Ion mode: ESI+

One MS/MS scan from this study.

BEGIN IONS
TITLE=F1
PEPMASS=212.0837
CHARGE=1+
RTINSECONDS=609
170.0367 100 C8H9ClNO+ loss of C3H6
212.0837 36 C11H15ClNO+ precursor
94.0651 14 C6H8N+
106.0651 11 C7H8N+
152.0262 6 C8H7ClN+ loss of C3H8O
95.0491 4
END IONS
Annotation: C11H14ClNO, seen as [M+H]+; assigned to Propachlor, CC(C)N(C(=O)CCl)c1ccccc1. Estimated probability 1.00.
Structure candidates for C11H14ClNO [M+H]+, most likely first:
100% Propachlor, CC(C)N(C(=O)CCl)c1ccccc1
0% none of these
